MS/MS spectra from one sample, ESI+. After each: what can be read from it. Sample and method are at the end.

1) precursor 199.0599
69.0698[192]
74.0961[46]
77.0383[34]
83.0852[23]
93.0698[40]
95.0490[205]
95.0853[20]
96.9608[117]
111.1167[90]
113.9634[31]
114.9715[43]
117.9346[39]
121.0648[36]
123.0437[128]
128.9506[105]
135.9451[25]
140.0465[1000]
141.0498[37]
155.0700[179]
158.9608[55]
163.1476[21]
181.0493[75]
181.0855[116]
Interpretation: Likely formula C9H10O5 ([M+H]+, ion C9H11O5+). Confidence 0.99. RT 7.8 min.
Structure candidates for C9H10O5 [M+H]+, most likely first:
Syringic acid, COc1cc(C(=O)O)cc(OC)c1O: 0.16
3-Hydroxy-4,5-dimethoxybenzoic acid, COc1cc(C(=O)O)cc(O)c1OC: 0.14
other: 0.70
Fragment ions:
m/z 181.0493 C9H9O4+
m/z 155.0700 C8H11O3+
m/z 140.0465 C7H8O3+•
m/z 123.0437 C7H7O2+
m/z 95.0490 C6H7O+
m/z 93.0698 C7H9+
m/z 69.0698 C5H9+

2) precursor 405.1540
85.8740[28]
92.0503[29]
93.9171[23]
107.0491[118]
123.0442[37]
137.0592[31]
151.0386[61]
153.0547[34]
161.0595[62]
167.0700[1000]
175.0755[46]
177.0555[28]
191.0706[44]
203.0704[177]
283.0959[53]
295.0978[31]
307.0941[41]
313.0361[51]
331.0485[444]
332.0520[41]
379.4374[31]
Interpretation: Composition C21H25O8+; not identified further. Confidence 1.00. RT 7.6 min.
Fragment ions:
m/z 283.0959 C17H15O4+
m/z 203.0704 C12H11O3+
m/z 191.0706 C11H11O3+
m/z 175.0755 C11H11O2+
m/z 167.0700 C9H11O3+
m/z 161.0595 C10H9O2+
m/z 151.0386 C8H7O3+
m/z 107.0491 C7H7O+

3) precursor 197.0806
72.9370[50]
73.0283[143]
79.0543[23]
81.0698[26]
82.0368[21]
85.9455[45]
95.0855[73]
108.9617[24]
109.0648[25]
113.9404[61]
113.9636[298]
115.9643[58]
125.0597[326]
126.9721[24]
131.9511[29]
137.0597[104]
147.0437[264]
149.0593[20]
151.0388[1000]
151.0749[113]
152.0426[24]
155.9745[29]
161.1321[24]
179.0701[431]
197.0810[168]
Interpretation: Composition C10H13O4+; not identified further. Confidence 1.00. RT 7.6 min.
Fragment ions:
m/z 197.0810 C10H13O4+ precursor
m/z 179.0701 C10H11O3+
m/z 151.0749 C9H11O2+
m/z 151.0388 C8H7O3+
m/z 147.0437 C9H7O2+
m/z 137.0597 C8H9O2+
m/z 125.0597 C7H9O2+
m/z 95.0855 C7H11+
m/z 73.0283 C3H5O2+

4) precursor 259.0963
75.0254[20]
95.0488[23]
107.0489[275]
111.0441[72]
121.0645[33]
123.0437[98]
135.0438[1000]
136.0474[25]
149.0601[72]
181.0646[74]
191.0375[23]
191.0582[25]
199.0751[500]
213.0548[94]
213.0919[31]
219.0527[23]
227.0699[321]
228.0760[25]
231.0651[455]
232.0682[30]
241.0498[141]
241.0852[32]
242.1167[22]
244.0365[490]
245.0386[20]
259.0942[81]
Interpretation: [M+H]+ of C15H14O4: Isorhapontigenin, COc1cc(C=Cc2cc(O)cc(O)c2)ccc1O, or an isomer much like it. Confidence 0.93. RT 7.8 min.
Structure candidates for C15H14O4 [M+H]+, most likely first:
Isorhapontigenin, COc1cc(C=Cc2cc(O)cc(O)c2)ccc1O: 0.44
Rhapontigenin, COc1ccc(C=Cc2cc(O)cc(O)c2)cc1O: 0.30
other: 0.26
Fragment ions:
m/z 259.0942 C15H15O4+ precursor
m/z 231.0651 C13H11O4+
m/z 227.0699 C14H11O3+
m/z 213.0548 C13H9O3+
m/z 199.0751 C13H11O2+
m/z 181.0646 C13H9O+
m/z 149.0601 C9H9O2+
m/z 135.0438 C8H7O2+
m/z 123.0437 C7H7O2+
m/z 111.0441 C6H7O2+
m/z 107.0489 C7H7O+

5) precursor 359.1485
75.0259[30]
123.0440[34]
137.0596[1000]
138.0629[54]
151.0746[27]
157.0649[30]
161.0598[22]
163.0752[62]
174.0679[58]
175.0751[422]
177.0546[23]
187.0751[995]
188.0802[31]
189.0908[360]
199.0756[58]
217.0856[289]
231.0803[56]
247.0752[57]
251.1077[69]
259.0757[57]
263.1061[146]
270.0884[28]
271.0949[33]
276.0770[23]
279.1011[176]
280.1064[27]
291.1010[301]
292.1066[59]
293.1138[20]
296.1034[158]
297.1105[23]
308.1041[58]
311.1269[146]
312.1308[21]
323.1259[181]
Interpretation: C20H22O6, [M+H]+: pinoresinol or an isomer (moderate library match). O(C)c1cc(C2OCC3C(c4ccc(O)c(OC)c4)OCC23)ccc1O. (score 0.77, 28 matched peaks). RT 7.8 min.
Fragment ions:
m/z 311.1269 C19H19O4+
m/z 296.1034 C18H16O4+•
m/z 291.1010 C19H15O3+
m/z 279.1011 C18H15O3+
m/z 263.1061 C18H15O2+
m/z 259.0757 C18H11O2+
m/z 247.0752 C17H11O2+
m/z 231.0803 C17H11O+
m/z 217.0856 C13H13O3+
m/z 199.0756 C13H11O2+
m/z 189.0908 C12H13O2+
m/z 187.0751 C12H11O2+
m/z 177.0546 C10H9O3+
m/z 175.0751 C11H11O2+
m/z 157.0649 C11H9O+
m/z 151.0746 C9H11O2+
m/z 137.0596 C8H9O2+

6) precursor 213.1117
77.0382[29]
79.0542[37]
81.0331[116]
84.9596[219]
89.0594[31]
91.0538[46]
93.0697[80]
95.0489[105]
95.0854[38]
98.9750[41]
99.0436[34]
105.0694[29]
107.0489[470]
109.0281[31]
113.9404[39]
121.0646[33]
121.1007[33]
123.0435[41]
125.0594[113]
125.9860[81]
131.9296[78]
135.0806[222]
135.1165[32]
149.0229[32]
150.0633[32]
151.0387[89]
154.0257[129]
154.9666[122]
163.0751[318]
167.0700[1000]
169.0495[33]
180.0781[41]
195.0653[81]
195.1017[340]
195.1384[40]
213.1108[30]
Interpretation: Composition C11H17O4+; not identified further. Confidence 1.00. RT 7.7 min.
Fragment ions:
m/z 213.1108 C11H17O4+ precursor
m/z 195.1017 C11H15O3+
m/z 167.0700 C9H11O3+
m/z 163.0751 C10H11O2+
m/z 151.0387 C8H7O3+
m/z 135.0806 C9H11O+
m/z 125.0594 C7H9O2+
m/z 123.0435 C7H7O2+
m/z 107.0489 C7H7O+
m/z 95.0489 C6H7O+
m/z 93.0697 C7H9+
m/z 91.0538 C7H7+
m/z 81.0331 C5H5O+

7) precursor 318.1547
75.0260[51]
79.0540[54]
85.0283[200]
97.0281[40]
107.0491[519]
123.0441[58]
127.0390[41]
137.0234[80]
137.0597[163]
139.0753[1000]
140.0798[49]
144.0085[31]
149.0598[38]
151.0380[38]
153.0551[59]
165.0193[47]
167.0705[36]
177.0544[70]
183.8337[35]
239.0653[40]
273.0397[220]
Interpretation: Likely formula C14H20O7 ([M+NH4]+, ion C14H24NO7+). Confidence 0.94. RT 7.8 min.
Fragment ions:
m/z 153.0551 C8H9O3+
m/z 139.0753 C8H11O2+
m/z 137.0597 C8H9O2+
m/z 137.0234 C7H5O3+
m/z 127.0390 C6H7O3+
m/z 123.0441 C7H7O2+
m/z 107.0491 C7H7O+
m/z 85.0283 C4H5O2+
m/z 79.0540 C6H7+

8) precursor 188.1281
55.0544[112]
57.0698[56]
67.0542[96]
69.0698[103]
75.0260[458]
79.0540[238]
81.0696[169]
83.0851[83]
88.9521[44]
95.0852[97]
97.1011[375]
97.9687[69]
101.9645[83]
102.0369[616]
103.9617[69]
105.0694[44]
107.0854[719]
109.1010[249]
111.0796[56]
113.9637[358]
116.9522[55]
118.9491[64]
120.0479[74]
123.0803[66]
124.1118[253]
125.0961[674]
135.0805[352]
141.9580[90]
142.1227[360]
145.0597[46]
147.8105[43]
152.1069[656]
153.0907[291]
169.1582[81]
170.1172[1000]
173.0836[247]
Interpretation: Likely formula C9H17NO3 ([M+H]+, ion C9H18NO3+). Confidence 0.92. RT 7.7 min.
Structure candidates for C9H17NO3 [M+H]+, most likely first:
9-amino-9-oxononanoic acid, NC(=O)CCCCCCCC(=O)O: 0.52
8-amino-7-oxononanoic acid, CC(N)C(=O)CCCCCC(=O)O: 0.07
8-amino-2-methyl-8-oxooctanoic acid, CC(CCCCCC(N)=O)C(=O)O: 0.05
other: 0.36
Fragment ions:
m/z 170.1172 C9H16NO2+
m/z 153.0907 C9H13O2+
m/z 152.1069 C9H14NO+
m/z 142.1227 C8H16NO+
m/z 135.0805 C9H11O+
m/z 125.0961 C8H13O+
m/z 124.1118 C8H14N+
m/z 123.0803 C8H11O+
m/z 111.0796 C7H11O+
m/z 109.1010 C8H13+
m/z 107.0854 C8H11+
m/z 105.0694 C8H9+
m/z 97.1011 C7H13+
m/z 95.0852 C7H11+
m/z 83.0851 C6H11+
m/z 81.0696 C6H9+
m/z 79.0540 C6H7+
m/z 69.0698 C5H9+
m/z 67.0542 C5H7+
m/z 57.0698 C4H9+
m/z 55.0544 C4H7+

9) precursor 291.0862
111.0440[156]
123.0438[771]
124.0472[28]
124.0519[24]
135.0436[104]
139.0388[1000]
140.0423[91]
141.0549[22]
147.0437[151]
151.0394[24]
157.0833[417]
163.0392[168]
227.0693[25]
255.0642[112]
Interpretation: Likely formula C15H14O6 ([M+H]+, ion C15H15O6+). Confidence 0.97. RT 7.7 min.
Fragment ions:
m/z 255.0642 C15H11O4+
m/z 163.0392 C9H7O3+
m/z 147.0437 C9H7O2+
m/z 139.0388 C7H7O3+
m/z 135.0436 C8H7O2+
m/z 123.0438 C7H7O2+
m/z 111.0440 C6H7O2+

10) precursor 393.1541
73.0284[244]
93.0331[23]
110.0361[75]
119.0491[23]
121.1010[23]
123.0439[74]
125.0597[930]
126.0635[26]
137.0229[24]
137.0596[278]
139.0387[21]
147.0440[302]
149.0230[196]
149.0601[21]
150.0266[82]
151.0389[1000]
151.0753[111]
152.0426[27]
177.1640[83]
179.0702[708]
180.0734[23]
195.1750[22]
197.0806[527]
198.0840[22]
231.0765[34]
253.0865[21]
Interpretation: Composition C20H25O8+; not identified further. Confidence 1.00. RT 7.7 min.
Fragment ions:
m/z 197.0806 C10H13O4+
m/z 179.0702 C10H11O3+
m/z 177.1640 C13H21+
m/z 151.0753 C9H11O2+
m/z 151.0389 C8H7O3+
m/z 149.0230 C8H5O3+
m/z 147.0440 C9H7O2+
m/z 137.0596 C8H9O2+
m/z 125.0597 C7H9O2+
m/z 123.0439 C7H7O2+
m/z 73.0284 C3H5O2+

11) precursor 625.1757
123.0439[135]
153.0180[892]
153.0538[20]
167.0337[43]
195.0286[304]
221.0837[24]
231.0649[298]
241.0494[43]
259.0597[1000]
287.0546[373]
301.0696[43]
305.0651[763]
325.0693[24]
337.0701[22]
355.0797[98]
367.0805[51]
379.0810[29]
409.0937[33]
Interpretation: Composition C28H33O16+; not identified further. Likely class: Flavonoids. Confidence 0.98. RT 7.9 min.
Fragment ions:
m/z 367.0805 C20H15O7+
m/z 355.0797 C19H15O7+
m/z 305.0651 C15H13O7+
m/z 301.0696 C16H13O6+
m/z 287.0546 C15H11O6+
m/z 259.0597 C14H11O5+
m/z 241.0494 C14H9O4+
m/z 231.0649 C13H11O4+
m/z 195.0286 C9H7O5+
m/z 167.0337 C8H7O4+
m/z 153.0180 C7H5O4+
m/z 123.0439 C7H7O2+

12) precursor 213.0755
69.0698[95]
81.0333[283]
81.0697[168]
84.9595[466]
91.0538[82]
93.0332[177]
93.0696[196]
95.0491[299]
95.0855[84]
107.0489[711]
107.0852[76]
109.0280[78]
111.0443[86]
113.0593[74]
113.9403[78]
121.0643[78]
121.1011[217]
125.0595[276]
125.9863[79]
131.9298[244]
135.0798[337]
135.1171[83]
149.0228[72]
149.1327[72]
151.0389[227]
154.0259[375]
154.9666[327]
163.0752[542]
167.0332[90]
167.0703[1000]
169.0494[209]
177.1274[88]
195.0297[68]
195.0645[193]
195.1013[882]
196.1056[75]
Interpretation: Likely formula C10H12O5 ([M+H]+, ion C10H13O5+). Confidence 0.98. RT 7.7 min.
Fragment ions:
m/z 195.0645 C10H11O4+
m/z 169.0494 C8H9O4+
m/z 167.0703 C9H11O3+
m/z 167.0332 C8H7O4+
m/z 154.0259 C7H6O4+•
m/z 151.0389 C8H7O3+
m/z 149.0228 C8H5O3+
m/z 135.0798 C9H11O+
m/z 125.0595 C7H9O2+
m/z 121.0643 C8H9O+
m/z 113.0593 C6H9O2+
m/z 111.0443 C6H7O2+
m/z 109.0280 C6H5O2+
m/z 107.0852 C8H11+
m/z 107.0489 C7H7O+
m/z 95.0855 C7H11+
m/z 95.0491 C6H7O+
m/z 93.0696 C7H9+
m/z 93.0332 C6H5O+
m/z 91.0538 C7H7+
m/z 81.0697 C6H9+
m/z 81.0333 C5H5O+
m/z 69.0698 C5H9+

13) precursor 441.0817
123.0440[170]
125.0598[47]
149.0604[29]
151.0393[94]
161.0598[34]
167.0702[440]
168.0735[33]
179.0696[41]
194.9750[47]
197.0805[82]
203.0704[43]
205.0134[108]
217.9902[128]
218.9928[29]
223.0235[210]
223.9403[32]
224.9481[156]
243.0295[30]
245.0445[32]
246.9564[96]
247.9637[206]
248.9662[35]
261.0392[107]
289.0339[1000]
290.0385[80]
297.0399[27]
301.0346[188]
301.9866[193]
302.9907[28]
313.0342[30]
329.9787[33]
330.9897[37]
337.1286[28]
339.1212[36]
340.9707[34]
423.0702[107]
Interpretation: Likely formula C22H16O10 ([M+H]+, ion C22H17O10+). Confidence 0.96. RT 7.6 min.
Fragment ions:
m/z 423.0702 C22H15O9+
m/z 301.0346 C15H9O7+
m/z 289.0339 C14H9O7+
m/z 261.0392 C13H9O6+
m/z 223.0235 C10H7O6+
m/z 203.0704 C12H11O3+
m/z 179.0696 C10H11O3+
m/z 151.0393 C8H7O3+
m/z 125.0598 C7H9O2+
m/z 123.0440 C7H7O2+

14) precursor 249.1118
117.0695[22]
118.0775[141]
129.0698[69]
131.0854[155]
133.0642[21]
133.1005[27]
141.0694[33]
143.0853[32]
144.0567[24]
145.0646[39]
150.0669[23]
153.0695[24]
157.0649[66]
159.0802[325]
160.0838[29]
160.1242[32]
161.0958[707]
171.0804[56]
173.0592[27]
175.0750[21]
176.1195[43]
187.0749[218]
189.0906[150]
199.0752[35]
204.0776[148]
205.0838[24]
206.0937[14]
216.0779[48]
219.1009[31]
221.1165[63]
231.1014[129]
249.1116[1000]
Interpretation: Composition C14H17O4+; not identified further. Confidence 1.00. RT 8.0 min.
Fragment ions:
m/z 249.1116 C14H17O4+ precursor
m/z 231.1014 C14H15O3+
m/z 221.1165 C13H17O3+
m/z 219.1009 C13H15O3+
m/z 204.0776 C12H12O3+•
m/z 199.0752 C13H11O2+
m/z 189.0906 C12H13O2+
m/z 187.0749 C12H11O2+
m/z 171.0804 C12H11O+
m/z 161.0958 C11H13O+
m/z 159.0802 C11H11O+
m/z 157.0649 C11H9O+
m/z 145.0646 C10H9O+
m/z 143.0853 C11H11+
m/z 141.0694 C11H9+
m/z 131.0854 C10H11+
m/z 129.0698 C10H9+
m/z 118.0775 C9H10+•

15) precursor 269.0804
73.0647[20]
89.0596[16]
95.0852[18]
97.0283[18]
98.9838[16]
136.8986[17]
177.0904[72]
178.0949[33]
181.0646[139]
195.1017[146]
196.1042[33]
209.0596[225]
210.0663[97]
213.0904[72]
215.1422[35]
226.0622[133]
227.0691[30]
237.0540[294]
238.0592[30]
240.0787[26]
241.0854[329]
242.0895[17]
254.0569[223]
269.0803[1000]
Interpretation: Composition C16H13O4+; not identified further. Confidence 1.00. RT 7.8 min.
Fragment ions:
m/z 269.0803 C16H13O4+ precursor
m/z 254.0569 C15H10O4+•
m/z 241.0854 C15H13O3+
m/z 237.0540 C15H9O3+
m/z 227.0691 C14H11O3+
m/z 226.0622 C14H10O3+•
m/z 213.0904 C14H13O2+
m/z 209.0596 C14H9O2+
m/z 181.0646 C13H9O+
m/z 97.0283 C5H5O2+

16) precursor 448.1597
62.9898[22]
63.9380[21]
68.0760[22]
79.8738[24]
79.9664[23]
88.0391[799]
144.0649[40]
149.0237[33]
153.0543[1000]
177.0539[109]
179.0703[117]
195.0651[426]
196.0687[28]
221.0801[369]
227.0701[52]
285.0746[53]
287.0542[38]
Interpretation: Ion formula probably C22H26NO9+. Confidence 0.81. RT 7.9 min.
Fragment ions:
m/z 285.0746 C16H13O5+
m/z 227.0701 C14H11O3+
m/z 221.0801 C12H13O4+
m/z 195.0651 C10H11O4+
m/z 179.0703 C10H11O3+
m/z 177.0539 C10H9O3+
m/z 153.0543 C8H9O3+
m/z 144.0649 C6H10NO3+
m/z 88.0391 C3H6NO2+

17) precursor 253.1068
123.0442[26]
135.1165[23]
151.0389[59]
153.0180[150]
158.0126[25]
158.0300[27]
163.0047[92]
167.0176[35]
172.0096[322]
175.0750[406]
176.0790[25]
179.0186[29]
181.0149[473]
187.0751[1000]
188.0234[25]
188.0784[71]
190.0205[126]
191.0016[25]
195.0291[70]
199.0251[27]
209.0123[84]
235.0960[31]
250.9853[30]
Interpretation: Composition C13H17O5+; not identified further. Confidence 0.91. RT 7.9 min.
Fragment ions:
m/z 195.0291 C9H7O5+
m/z 187.0751 C12H11O2+
m/z 175.0750 C11H11O2+
m/z 153.0180 C7H5O4+
m/z 151.0389 C8H7O3+

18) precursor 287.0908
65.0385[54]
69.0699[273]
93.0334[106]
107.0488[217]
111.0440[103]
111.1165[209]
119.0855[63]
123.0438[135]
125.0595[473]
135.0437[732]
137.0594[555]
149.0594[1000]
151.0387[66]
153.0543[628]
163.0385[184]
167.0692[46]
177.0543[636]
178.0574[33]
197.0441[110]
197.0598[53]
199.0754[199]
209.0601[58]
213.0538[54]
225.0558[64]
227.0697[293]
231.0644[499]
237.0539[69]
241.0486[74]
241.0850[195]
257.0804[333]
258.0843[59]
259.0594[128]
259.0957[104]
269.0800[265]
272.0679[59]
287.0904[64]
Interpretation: Likely formula C16H14O5 ([M+H]+, ion C16H15O5+). Confidence 0.95. RT 7.7 min.
Fragment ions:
m/z 287.0904 C16H15O5+ precursor
m/z 269.0800 C16H13O4+
m/z 259.0957 C15H15O4+
m/z 259.0594 C14H11O5+
m/z 257.0804 C15H13O4+
m/z 241.0850 C15H13O3+
m/z 241.0486 C14H9O4+
m/z 237.0539 C15H9O3+
m/z 231.0644 C13H11O4+
m/z 227.0697 C14H11O3+
m/z 213.0538 C13H9O3+
m/z 209.0601 C14H9O2+
m/z 199.0754 C13H11O2+
m/z 197.0598 C13H9O2+
m/z 197.0441 C9H9O5+
m/z 177.0543 C10H9O3+
m/z 167.0692 C9H11O3+
m/z 163.0385 C9H7O3+
m/z 153.0543 C8H9O3+
m/z 151.0387 C8H7O3+
m/z 149.0594 C9H9O2+
m/z 137.0594 C8H9O2+
m/z 135.0437 C8H7O2+
m/z 125.0595 C7H9O2+
m/z 123.0438 C7H7O2+
m/z 119.0855 C9H11+
m/z 111.0440 C6H7O2+
m/z 107.0488 C7H7O+
m/z 93.0334 C6H5O+
m/z 69.0699 C5H9+
m/z 65.0385 C5H5+

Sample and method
Listed for the study as a whole: Bacteria, Fungi
Mass spectrometer: Q Exactive Plus
Extract: 50% methanol soak
Material: wood shavings extract
Method: reverse phase LC-MS/MS, Q Exactive Plus
Study: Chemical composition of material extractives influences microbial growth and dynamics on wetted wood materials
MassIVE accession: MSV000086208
